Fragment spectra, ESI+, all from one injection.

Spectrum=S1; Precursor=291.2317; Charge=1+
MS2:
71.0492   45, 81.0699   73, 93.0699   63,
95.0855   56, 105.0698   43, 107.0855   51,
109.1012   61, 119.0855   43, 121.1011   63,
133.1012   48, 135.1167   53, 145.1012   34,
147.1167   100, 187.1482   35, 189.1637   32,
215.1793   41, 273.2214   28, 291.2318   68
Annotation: The ion is C19H31O2+. Estimated probability 1.00. RT 6.8 min.
Peak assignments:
  291.2318: C19H31O2+ (precursor)
  273.2214: C19H29O+ loss of H2O
  215.1793: C16H23+ loss of C3H8O2
  189.1637: C14H21+
  187.1482: C14H19+
  147.1167: C11H15+
  145.1012: C11H13+
  135.1167: C10H15+
  133.1012: C10H13+
  121.1011: C9H13+
  119.0855: C9H11+
  109.1012: C8H13+
  107.0855: C8H11+
  105.0698: C8H9+
  95.0855: C7H11+
  93.0699: C7H9+
  81.0699: C6H9+
  71.0492: C4H7O+

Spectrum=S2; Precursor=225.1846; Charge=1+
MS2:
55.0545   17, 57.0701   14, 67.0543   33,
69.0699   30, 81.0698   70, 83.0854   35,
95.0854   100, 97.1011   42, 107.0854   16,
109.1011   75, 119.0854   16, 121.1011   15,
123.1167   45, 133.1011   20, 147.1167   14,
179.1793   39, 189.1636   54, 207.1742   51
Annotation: The ion is C14H25O2+. Estimated probability 1.00. RT 6.1 min.
Peak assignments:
  207.1742: C14H23O+ loss of H2O
  189.1636: C14H21+ loss of 2 H2O
  179.1793: C13H23+ loss of CH2O2
  147.1167: C11H15+ loss of C3H10O2
  123.1167: C9H15+
  121.1011: C9H13+
  119.0854: C9H11+
  109.1011: C8H13+
  107.0854: C8H11+
  97.1011: C7H13+
  95.0854: C7H11+
  83.0854: C6H11+
  81.0698: C6H9+
  69.0699: C5H9+
  67.0543: C5H7+
  57.0701: C4H9+
  55.0545: C4H7+

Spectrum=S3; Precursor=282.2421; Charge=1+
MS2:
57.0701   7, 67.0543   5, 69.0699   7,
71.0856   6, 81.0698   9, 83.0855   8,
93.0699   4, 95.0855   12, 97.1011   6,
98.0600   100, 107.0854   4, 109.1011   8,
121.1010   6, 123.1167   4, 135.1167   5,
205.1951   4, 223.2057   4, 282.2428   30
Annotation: The ion is C17H32NO2+. Estimated probability 0.96. RT 6.5 min.
Peak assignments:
  282.2428: C17H32NO2+ (precursor)
  205.1951: C15H25+ loss of C2H7NO2
  135.1167: C10H15+
  121.1010: C9H13+
  109.1011: C8H13+
  98.0600: C5H8NO+
  97.1011: C7H13+
  95.0855: C7H11+
  93.0699: C7H9+
  83.0855: C6H11+
  81.0698: C6H9+
  71.0856: C5H11+
  69.0699: C5H9+
  67.0543: C5H7+
  57.0701: C4H9+

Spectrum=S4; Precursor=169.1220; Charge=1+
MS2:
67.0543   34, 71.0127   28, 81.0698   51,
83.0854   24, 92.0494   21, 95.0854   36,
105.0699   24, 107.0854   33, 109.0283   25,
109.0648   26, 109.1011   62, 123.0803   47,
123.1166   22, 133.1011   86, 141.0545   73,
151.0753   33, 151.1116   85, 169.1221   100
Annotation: The ion is C10H17O2+. Estimated probability 1.00. RT 6.4 min.
Peak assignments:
  169.1221: C10H17O2+ (precursor)
  151.1116: C10H15O+ loss of H2O
  133.1011: C10H13+ loss of 2 H2O
  123.1166: C9H15+ loss of CH2O2
  123.0803: C8H11O+ loss of C2H6O
  109.1011: C8H13+ loss of C2H4O2
  109.0648: C7H9O+ loss of C3H8O
  107.0854: C8H11+ loss of C2H6O2
  105.0699: C8H9+ loss of C2H8O2
  95.0854: C7H11+ loss of C3H6O2
  83.0854: C6H11+ loss of C4H6O2
  81.0698: C6H9+ loss of C4H8O2
  71.0127: C3H3O2+ loss of C7H14
  67.0543: C5H7+

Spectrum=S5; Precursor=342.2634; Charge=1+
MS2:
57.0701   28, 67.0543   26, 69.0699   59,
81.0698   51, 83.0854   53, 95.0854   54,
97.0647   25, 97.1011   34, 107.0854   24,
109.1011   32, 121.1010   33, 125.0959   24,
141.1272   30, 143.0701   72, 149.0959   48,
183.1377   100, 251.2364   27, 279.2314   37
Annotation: The ion is C19H36NO4+. Estimated probability 0.99. RT 5.9 min.
Peak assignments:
  279.2314: C18H31O2+ loss of CH5NO2
  251.2364: C17H31O+ loss of C2H5NO3
  183.1377: C11H19O2+
  149.0959: C10H13O+
  143.0701: C7H11O3+
  141.1272: C9H17O+
  125.0959: C8H13O+
  121.1010: C9H13+
  109.1011: C8H13+
  107.0854: C8H11+
  97.1011: C7H13+
  97.0647: C6H9O+
  95.0854: C7H11+
  83.0854: C6H11+
  81.0698: C6H9+
  69.0699: C5H9+
  67.0543: C5H7+
  57.0701: C4H9+

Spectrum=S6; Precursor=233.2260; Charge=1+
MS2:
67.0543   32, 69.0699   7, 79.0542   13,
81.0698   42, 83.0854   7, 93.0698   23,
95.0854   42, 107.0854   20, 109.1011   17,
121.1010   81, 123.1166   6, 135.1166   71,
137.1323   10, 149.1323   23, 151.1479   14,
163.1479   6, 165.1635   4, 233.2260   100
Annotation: The ion is C17H29+. Estimated probability 1.00. RT 7.1 min.
Peak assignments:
  233.2260: C17H29+ (precursor)
  165.1635: C12H21+ loss of C5H8
  163.1479: C12H19+ loss of C5H10
  151.1479: C11H19+ loss of C6H10
  149.1323: C11H17+ loss of C6H12
  137.1323: C10H17+ loss of C7H12
  135.1166: C10H15+ loss of C7H14
  123.1166: C9H15+
  121.1010: C9H13+
  109.1011: C8H13+
  107.0854: C8H11+
  95.0854: C7H11+
  93.0698: C7H9+
  83.0854: C6H11+
  81.0698: C6H9+
  79.0542: C6H7+
  69.0699: C5H9+
  67.0543: C5H7+

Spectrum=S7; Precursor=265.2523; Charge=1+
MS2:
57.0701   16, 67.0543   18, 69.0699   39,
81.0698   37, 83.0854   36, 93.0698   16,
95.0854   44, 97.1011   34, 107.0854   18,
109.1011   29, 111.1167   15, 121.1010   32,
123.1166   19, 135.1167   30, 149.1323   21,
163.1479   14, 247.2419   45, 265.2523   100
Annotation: The ion is C18H33O+. Class: Fatty Acyls. Estimated probability 1.00. RT 7.1 min.
Peak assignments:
  265.2523: C18H33O+ (precursor)
  247.2419: C18H31+ loss of H2O
  163.1479: C12H19+
  149.1323: C11H17+
  135.1167: C10H15+
  123.1166: C9H15+
  121.1010: C9H13+
  111.1167: C8H15+
  109.1011: C8H13+
  107.0854: C8H11+
  97.1011: C7H13+
  95.0854: C7H11+
  93.0698: C7H9+
  83.0854: C6H11+
  81.0698: C6H9+
  69.0699: C5H9+
  67.0543: C5H7+
  57.0701: C4H9+

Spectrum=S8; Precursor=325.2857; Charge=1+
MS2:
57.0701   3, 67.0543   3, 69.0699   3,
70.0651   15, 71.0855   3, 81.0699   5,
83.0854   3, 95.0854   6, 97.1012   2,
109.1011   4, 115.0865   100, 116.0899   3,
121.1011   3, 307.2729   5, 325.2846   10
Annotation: The ion is C19H37N2O2+. Class: Carboxylic acids and derivatives. Estimated probability 0.99. RT 6.7 min.
Peak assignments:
  325.2846: C19H37N2O2+ (precursor)
  115.0865: C5H11N2O+
  95.0854: C7H11+
  81.0699: C6H9+
  70.0651: C4H8N+

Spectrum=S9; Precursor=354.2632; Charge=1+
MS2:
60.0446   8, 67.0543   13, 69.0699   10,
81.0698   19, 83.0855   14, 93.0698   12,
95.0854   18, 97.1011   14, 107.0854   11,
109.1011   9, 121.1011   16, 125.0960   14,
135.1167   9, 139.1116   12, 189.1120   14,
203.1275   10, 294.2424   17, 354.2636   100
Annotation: The ion is C20H36NO4+. Estimated probability 0.99. RT 6.1 min.
Peak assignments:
  354.2636: C20H36NO4+ (precursor)
  294.2424: C18H32NO2+ loss of C2H4O2
  203.1275: C10H19O4+
  189.1120: C9H17O4+
  139.1116: C9H15O+
  135.1167: C10H15+
  125.0960: C8H13O+
  121.1011: C9H13+
  109.1011: C8H13+
  107.0854: C8H11+
  97.1011: C7H13+
  95.0854: C7H11+
  93.0698: C7H9+
  83.0855: C6H11+
  81.0698: C6H9+
  69.0699: C5H9+
  67.0543: C5H7+
  60.0446: C2H6NO+

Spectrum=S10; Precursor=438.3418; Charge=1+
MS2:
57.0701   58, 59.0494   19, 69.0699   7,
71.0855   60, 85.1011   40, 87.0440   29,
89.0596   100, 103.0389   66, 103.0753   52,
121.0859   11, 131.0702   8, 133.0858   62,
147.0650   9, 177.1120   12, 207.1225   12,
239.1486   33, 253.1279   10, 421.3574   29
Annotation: Ion C22H48NO7+, likely [M+NH4]+ of C22H44O7; structure open. Estimated probability 0.90. RT 7.3 min.
Structure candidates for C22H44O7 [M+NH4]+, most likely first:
  3,6,9,12,15-Pentaoxaheptacosanoicacid, CCCCCCCCCCCCOCCOCCOCCOCCOCC(=O)O 0.30
  CCCCCCCCCCCCOC(=O)COCCOCCOCCOCCO (in silico) 0.03
  other 0.67
Peak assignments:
  253.1279: C10H21O7+
  239.1486: C10H23O6+
  207.1225: C9H19O5+
  177.1120: C8H17O4+
  147.0650: C6H11O4+
  133.0858: C6H13O3+
  131.0702: C6H11O3+
  121.0859: C5H13O3+
  103.0753: C5H11O2+
  103.0389: C4H7O3+
  89.0596: C4H9O2+
  87.0440: C4H7O2+
  85.1011: C6H13+
  71.0855: C5H11+
  69.0699: C5H9+
  59.0494: C3H7O+
  57.0701: C4H9+

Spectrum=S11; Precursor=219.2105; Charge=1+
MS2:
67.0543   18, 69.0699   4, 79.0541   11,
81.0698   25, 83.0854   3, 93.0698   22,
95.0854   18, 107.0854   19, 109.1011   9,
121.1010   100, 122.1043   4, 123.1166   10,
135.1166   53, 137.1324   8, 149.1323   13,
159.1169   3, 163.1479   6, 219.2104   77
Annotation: The ion is C16H27+. Estimated probability 1.00. RT 7.0 min.
Peak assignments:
  219.2104: C16H27+ (precursor)
  163.1479: C12H19+ loss of C4H8
  149.1323: C11H17+ loss of C5H10
  137.1324: C10H17+ loss of C6H10
  135.1166: C10H15+ loss of C6H12
  123.1166: C9H15+ loss of C7H12
  121.1010: C9H13+ loss of C7H14
  109.1011: C8H13+
  107.0854: C8H11+
  95.0854: C7H11+
  93.0698: C7H9+
  81.0698: C6H9+
  79.0541: C6H7+
  69.0699: C5H9+
  67.0543: C5H7+

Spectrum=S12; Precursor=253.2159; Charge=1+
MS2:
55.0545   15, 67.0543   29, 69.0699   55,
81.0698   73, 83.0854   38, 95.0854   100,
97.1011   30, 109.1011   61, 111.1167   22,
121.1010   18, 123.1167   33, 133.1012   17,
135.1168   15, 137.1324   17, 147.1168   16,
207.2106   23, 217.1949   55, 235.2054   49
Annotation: Level 3: related to the [M+H-2H2O]+ ion of bempedoic acid, CC(C)(CCCCCC(O)CCCCCC(C)(C)C(=O)O)C(=O)O, with -C3H4O (-56.0262 Da). 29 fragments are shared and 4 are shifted. Ion formula C16H29O2+. The scaffold is a hypothesis. RT 7.0 min.
Peak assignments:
  235.2054: C16H27O+ loss of H2O
  217.1949: C16H25+ loss of 2 H2O
  207.2106: C15H27+ loss of CH2O2
  137.1324: C10H17+
  135.1168: C10H15+
  123.1167: C9H15+
  121.1010: C9H13+
  111.1167: C8H15+
  109.1011: C8H13+
  97.1011: C7H13+
  95.0854: C7H11+
  83.0854: C6H11+
  81.0698: C6H9+
  69.0699: C5H9+
  67.0543: C5H7+
  55.0545: C4H7+

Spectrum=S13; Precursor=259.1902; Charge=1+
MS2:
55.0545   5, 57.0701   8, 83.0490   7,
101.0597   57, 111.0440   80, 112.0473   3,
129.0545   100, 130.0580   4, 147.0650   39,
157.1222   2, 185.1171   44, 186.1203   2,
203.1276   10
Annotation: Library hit: dibutyladipate; C14H26O4; [M+H]+; CCCCOC(=O)CCCCC(=O)OCCCC. Class: Lipids and lipid-like molecules > Fatty Acyls. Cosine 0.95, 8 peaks. RT 6.8 min.
Peak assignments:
  203.1276: C10H19O4+ (piece *OC(=O)CCCCC(=O)OCCCC)
  185.1171: C10H17O3+ (piece *C(=O)CCCCC(=O)OCCCC)
  157.1222: C9H17O2+ (piece *CCCCC(=O)OCCCC)
  147.0650: C6H11O4+
  129.0545: C6H9O3+
  111.0440: C6H7O2+
  101.0597: C5H9O2+ (piece *C(=O)OCCCC)
  83.0490: C5H7O+

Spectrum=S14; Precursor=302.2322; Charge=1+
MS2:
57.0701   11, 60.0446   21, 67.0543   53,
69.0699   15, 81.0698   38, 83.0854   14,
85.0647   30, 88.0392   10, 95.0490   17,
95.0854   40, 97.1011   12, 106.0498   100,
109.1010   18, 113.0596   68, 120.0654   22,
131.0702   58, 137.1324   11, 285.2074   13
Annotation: The ion is C16H32NO4+. Estimated probability 1.00. RT 5.9 min.
Peak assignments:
  137.1324: C10H17+
  131.0702: C6H11O3+
  113.0596: C6H9O2+
  109.1010: C8H13+
  97.1011: C7H13+
  95.0854: C7H11+
  95.0490: C6H7O+
  85.0647: C5H9O+
  83.0854: C6H11+
  81.0698: C6H9+
  69.0699: C5H9+
  67.0543: C5H7+
  57.0701: C4H9+

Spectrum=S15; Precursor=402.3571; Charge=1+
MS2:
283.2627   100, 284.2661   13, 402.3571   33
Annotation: The ion is C23H48NO4+. Estimated probability 0.98. RT 6.9 min.
Peak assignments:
  402.3571: C23H48NO4+ (precursor)
  283.2627: C18H35O2+

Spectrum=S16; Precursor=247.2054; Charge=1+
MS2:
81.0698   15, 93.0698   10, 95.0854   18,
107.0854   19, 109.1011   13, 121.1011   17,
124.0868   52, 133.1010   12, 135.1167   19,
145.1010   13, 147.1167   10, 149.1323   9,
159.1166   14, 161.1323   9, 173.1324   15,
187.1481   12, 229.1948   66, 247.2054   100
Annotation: The ion is C17H27O+. Estimated probability 1.00. RT 6.8 min.
Structure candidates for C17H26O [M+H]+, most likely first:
  CC(=O)CC1(C)C2CC3(CC=C2C)C(C)CCC13 0.13
  CCC=CCC=CCC=CCC=CCCC(C)=O (in silico) 0.03
  other 0.84
Peak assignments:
  247.2054: C17H27O+ (precursor)
  229.1948: C17H25+ loss of H2O
  187.1481: C14H19+ loss of C3H8O
  173.1324: C13H17+ loss of C4H10O
  161.1323: C12H17+ loss of C5H10O
  159.1166: C12H15+ loss of C5H12O
  149.1323: C11H17+ loss of C6H10O
  147.1167: C11H15+
  145.1010: C11H13+
  135.1167: C10H15+
  133.1010: C10H13+
  121.1011: C9H13+
  109.1011: C8H13+
  107.0854: C8H11+
  95.0854: C7H11+
  93.0698: C7H9+
  81.0698: C6H9+

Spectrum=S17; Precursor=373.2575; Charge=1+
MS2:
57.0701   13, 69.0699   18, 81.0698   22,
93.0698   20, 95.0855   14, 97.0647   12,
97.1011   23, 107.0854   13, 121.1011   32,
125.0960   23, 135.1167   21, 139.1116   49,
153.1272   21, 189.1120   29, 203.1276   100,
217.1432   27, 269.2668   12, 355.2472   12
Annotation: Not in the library, but it fragments like FA 14:1 offset by +146.0579 = +C6H10O4. (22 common, 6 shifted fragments) So [M+H]+ of C20H36O6. The scaffold is a hypothesis. RT 6.1 min.
Peak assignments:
  355.2472: C20H35O5+ loss of H2O
  217.1432: C11H21O4+
  203.1276: C10H19O4+
  153.1272: C10H17O+
  139.1116: C9H15O+
  135.1167: C10H15+
  125.0960: C8H13O+
  121.1011: C9H13+
  107.0854: C8H11+
  97.1011: C7H13+
  97.0647: C6H9O+
  95.0855: C7H11+
  93.0698: C7H9+
  81.0698: C6H9+
  69.0699: C5H9+
  57.0701: C4H9+

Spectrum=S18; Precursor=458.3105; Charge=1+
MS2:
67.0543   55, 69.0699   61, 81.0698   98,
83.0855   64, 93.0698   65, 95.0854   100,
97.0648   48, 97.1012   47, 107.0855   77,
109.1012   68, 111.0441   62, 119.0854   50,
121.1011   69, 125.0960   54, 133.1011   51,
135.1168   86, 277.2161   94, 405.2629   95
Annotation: Best ion formula, uncertain: C24H44NO7+. Estimated probability 0.83. RT 6.1 min.
Peak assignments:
  405.2629: C24H37O5+ loss of 2 H2O + NH3
  277.2161: C18H29O2+
  135.1168: C10H15+
  133.1011: C10H13+
  125.0960: C8H13O+
  121.1011: C9H13+
  119.0854: C9H11+
  111.0441: C6H7O2+
  109.1012: C8H13+
  107.0855: C8H11+
  97.1012: C7H13+
  97.0648: C6H9O+
  95.0854: C7H11+
  93.0698: C7H9+
  83.0855: C6H11+
  81.0698: C6H9+
  69.0699: C5H9+
  67.0543: C5H7+

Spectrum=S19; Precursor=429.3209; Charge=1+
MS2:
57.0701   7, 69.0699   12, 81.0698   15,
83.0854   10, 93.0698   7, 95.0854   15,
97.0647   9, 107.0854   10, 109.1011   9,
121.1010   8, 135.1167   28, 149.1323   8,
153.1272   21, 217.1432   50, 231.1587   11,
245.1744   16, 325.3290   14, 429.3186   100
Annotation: Ion C24H45O6+, likely [M+H]+ of C24H44O6; structure open. Class: Fatty Acyls. Estimated probability 0.98. RT 7.2 min.
Structure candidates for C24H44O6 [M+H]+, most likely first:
  O=C(O)CCCCCCCCCCCCOC(=O)CCCCCCCCCC(=O)O (in silico) 0.10
  other 0.90
Peak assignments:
  429.3186: C24H45O6+ (precursor)
  245.1744: C13H25O4+
  231.1587: C12H23O4+
  217.1432: C11H21O4+
  153.1272: C10H17O+
  149.1323: C11H17+
  135.1167: C10H15+
  121.1010: C9H13+
  109.1011: C8H13+
  107.0854: C8H11+
  97.0647: C6H9O+
  95.0854: C7H11+
  93.0698: C7H9+
  83.0854: C6H11+
  81.0698: C6H9+
  69.0699: C5H9+
  57.0701: C4H9+

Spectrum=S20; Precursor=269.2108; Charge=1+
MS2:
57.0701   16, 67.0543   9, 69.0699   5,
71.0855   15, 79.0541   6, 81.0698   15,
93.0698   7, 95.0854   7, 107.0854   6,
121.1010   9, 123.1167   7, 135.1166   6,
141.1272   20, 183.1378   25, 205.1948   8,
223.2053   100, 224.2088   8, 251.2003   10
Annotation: Ion C16H29O3+, likely [M+H]+ of C16H28O3; structure open. Estimated probability 0.83. RT 6.5 min.
Peak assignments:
  251.2003: C16H27O2+ loss of H2O
  223.2053: C15H27O+ loss of CH2O2
  205.1948: C15H25+ loss of CH2O2 + H2O
  183.1378: C11H19O2+ loss of C5H10O
  141.1272: C9H17O+
  135.1166: C10H15+
  123.1167: C9H15+
  121.1010: C9H13+
  107.0854: C8H11+
  95.0854: C7H11+
  93.0698: C7H9+
  81.0698: C6H9+
  79.0541: C6H7+
  71.0855: C5H11+
  69.0699: C5H9+
  67.0543: C5H7+
  57.0701: C4H9+

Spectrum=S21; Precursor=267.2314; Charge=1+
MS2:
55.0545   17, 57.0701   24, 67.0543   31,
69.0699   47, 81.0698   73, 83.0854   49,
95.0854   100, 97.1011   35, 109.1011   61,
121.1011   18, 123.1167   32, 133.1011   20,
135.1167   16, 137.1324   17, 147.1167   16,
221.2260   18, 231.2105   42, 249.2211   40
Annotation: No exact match. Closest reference: FA 18:2 ([M+H]+ 281.2475), shifted by -14.0157 (-CH2). 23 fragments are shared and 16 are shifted. That gives C17H30O2 ([M+H]+). Likely change: one CH2 fewer (demethylated form or lower homolog). The formula is firmer than the structure. RT 7.3 min.
Peak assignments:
  249.2211: C17H29O+ loss of H2O
  231.2105: C17H27+ loss of 2 H2O
  221.2260: C16H29+ loss of CH2O2
  137.1324: C10H17+
  135.1167: C10H15+
  133.1011: C10H13+
  123.1167: C9H15+
  121.1011: C9H13+
  109.1011: C8H13+
  97.1011: C7H13+
  95.0854: C7H11+
  83.0854: C6H11+
  81.0698: C6H9+
  69.0699: C5H9+
  67.0543: C5H7+
  57.0701: C4H9+
  55.0545: C4H7+

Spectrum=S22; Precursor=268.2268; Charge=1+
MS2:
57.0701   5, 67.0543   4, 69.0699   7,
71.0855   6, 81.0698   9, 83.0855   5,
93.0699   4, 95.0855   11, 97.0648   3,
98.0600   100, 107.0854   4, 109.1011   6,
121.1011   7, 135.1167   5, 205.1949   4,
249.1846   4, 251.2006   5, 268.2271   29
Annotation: The ion is C16H30NO2+. Estimated probability 0.95. RT 6.1 min.
Peak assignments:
  268.2271: C16H30NO2+ (precursor)
  251.2006: C16H27O2+ loss of NH3
  135.1167: C10H15+
  121.1011: C9H13+
  109.1011: C8H13+
  98.0600: C5H8NO+
  95.0855: C7H11+
  93.0699: C7H9+
  83.0855: C6H11+
  81.0698: C6H9+
  71.0855: C5H11+
  69.0699: C5H9+
  67.0543: C5H7+
  57.0701: C4H9+

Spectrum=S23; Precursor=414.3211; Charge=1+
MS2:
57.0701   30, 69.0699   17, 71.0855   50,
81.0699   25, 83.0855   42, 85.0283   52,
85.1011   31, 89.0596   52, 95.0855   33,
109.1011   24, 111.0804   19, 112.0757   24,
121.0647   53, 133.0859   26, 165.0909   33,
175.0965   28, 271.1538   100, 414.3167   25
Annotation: Lipid: CAR 16:1;O (C23H43NO5, [M+H]+). Only the carbons, unsaturation and extra oxygens of the chain are known. RT 7.1 min.
Peak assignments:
  414.3167: C23H44NO5+ (precursor)
  271.1538: C14H23O5+
  175.0965: C8H15O4+
  165.0909: C10H13O2+
  121.0647: C8H9O+
  112.0757: C6H10NO+
  111.0804: C7H11O+
  109.1011: C8H13+
  95.0855: C7H11+
  85.1011: C6H13+
  85.0283: C4H5O2+
  83.0855: C6H11+
  81.0699: C6H9+
  71.0855: C5H11+
  69.0699: C5H9+
  57.0701: C4H9+

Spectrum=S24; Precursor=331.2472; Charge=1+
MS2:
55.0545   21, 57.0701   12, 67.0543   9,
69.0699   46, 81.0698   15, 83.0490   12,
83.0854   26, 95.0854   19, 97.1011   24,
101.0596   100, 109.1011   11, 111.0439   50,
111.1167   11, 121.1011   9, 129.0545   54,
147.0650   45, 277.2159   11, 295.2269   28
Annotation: Ion C18H35O5+, likely [M+H]+ of C18H34O5; structure open. Estimated probability 0.99. RT 5.9 min.
Peak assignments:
  295.2269: C18H31O3+ loss of 2 H2O
  277.2159: C18H29O2+ loss of 3 H2O
  147.0650: C6H11O4+
  129.0545: C6H9O3+
  121.1011: C9H13+
  111.1167: C8H15+
  111.0439: C6H7O2+
  109.1011: C8H13+
  101.0596: C5H9O2+
  97.1011: C7H13+
  95.0854: C7H11+
  83.0854: C6H11+
  83.0490: C5H7O+
  81.0698: C6H9+
  69.0699: C5H9+
  67.0543: C5H7+
  57.0701: C4H9+
  55.0545: C4H7+

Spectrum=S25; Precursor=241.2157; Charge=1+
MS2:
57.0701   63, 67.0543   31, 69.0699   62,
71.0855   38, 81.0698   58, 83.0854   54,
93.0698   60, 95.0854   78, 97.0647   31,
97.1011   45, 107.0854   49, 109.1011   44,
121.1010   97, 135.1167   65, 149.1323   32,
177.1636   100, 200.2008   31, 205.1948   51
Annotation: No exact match. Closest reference: FA 18:1 ([M+H]+ 283.2632), shifted by -42.0470 (-C3H6). (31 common, 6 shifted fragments) So [M+H]+ of C15H28O2. Reads as C3H6 fewer (shorter chain). The formula is firmer than the structure. RT 6.0 min.
Peak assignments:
  205.1948: C15H25+ loss of 2 H2O
  177.1636: C13H21+ loss of C2H8O2
  121.1010: C9H13+
  109.1011: C8H13+
  107.0854: C8H11+
  97.1011: C7H13+
  97.0647: C6H9O+
  95.0854: C7H11+
  93.0698: C7H9+
  83.0854: C6H11+
  81.0698: C6H9+
  71.0855: C5H11+
  69.0699: C5H9+
  67.0543: C5H7+
  57.0701: C4H9+

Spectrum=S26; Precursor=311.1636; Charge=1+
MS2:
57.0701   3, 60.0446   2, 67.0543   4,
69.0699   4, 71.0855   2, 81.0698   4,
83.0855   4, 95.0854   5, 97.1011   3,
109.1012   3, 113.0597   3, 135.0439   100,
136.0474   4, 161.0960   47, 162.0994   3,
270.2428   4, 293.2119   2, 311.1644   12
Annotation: C20H22O3, seen as [M+H]+; assigned to Avobenzone, COc1ccc(C(=O)CC(=O)c2ccc(C(C)(C)C)cc2)cc1. Class: Linear 1,3-diarylpropanoids. Estimated probability 0.92. RT 6.6 min.
Structure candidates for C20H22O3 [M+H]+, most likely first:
  Avobenzone, COc1ccc(C(=O)CC(=O)c2ccc(C(C)(C)C)cc2)cc1 0.92
  other 0.08
Peak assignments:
  311.1644: C20H23O3+ (precursor)
  161.0960: C11H13O+ (piece *C(=O)c1ccc(C(C)(C)C)cc1)
  135.0439: C8H7O2+ methylenedioxybenzyl or methoxybenzoyl
  95.0854: C7H11+
  83.0855: C6H11+
  69.0699: C5H9+

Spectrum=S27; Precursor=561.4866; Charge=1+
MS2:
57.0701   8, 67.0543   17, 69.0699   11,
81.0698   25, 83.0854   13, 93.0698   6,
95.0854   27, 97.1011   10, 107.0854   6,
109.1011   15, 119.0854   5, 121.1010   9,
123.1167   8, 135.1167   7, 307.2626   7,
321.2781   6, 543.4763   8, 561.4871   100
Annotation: The ion is C36H65O4+. Estimated probability 1.00. RT 6.9 min.
Peak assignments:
  561.4871: C36H65O4+ (precursor)
  543.4763: C36H63O3+ loss of H2O
  321.2781: C21H37O2+
  307.2626: C20H35O2+
  135.1167: C10H15+
  123.1167: C9H15+
  121.1010: C9H13+
  119.0854: C9H11+
  109.1011: C8H13+
  107.0854: C8H11+
  97.1011: C7H13+
  95.0854: C7H11+
  93.0698: C7H9+
  83.0854: C6H11+
  81.0698: C6H9+
  69.0699: C5H9+
  67.0543: C5H7+
  57.0701: C4H9+

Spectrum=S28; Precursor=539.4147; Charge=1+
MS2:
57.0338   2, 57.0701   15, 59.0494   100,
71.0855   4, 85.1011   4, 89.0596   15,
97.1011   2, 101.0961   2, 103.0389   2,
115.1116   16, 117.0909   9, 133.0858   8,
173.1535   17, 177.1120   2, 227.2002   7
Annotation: The ion is C28H59O9+. Class: Organooxygen compounds. Estimated probability 0.98. RT 6.9 min.
Peak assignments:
  227.2002: C14H27O2+
  173.1535: C10H21O2+
  133.0858: C6H13O3+
  117.0909: C6H13O2+
  115.1116: C7H15O+
  89.0596: C4H9O2+
  71.0855: C5H11+
  59.0494: C3H7O+
  57.0701: C4H9+

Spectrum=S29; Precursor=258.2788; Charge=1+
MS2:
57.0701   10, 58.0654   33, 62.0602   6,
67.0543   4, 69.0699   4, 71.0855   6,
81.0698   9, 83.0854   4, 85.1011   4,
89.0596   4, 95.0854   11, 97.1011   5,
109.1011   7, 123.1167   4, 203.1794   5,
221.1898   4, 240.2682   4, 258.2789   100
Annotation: The ion is C16H36NO+. Estimated probability 0.91. RT 6.5 min.
Peak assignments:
  258.2789: C16H36NO+ (precursor)
  240.2682: C16H34N+ loss of H2O
  123.1167: C9H15+
  109.1011: C8H13+
  97.1011: C7H13+
  95.0854: C7H11+
  85.1011: C6H13+
  83.0854: C6H11+
  81.0698: C6H9+
  71.0855: C5H11+
  69.0699: C5H9+
  67.0543: C5H7+
  62.0602: C2H8NO+
  58.0654: C3H8N+
  57.0701: C4H9+

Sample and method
Source given for the study: built environment
Instrument: Q Exactive
Study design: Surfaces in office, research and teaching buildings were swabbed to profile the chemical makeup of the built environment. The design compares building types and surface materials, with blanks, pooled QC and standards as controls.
Run details: method: C18 positive ESI Q Exactive Plus; setting: office building; extract: 50% ethanol; surface location: stair_handrail; material: metal surface swab
Dataset: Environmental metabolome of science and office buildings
Tags: built environment
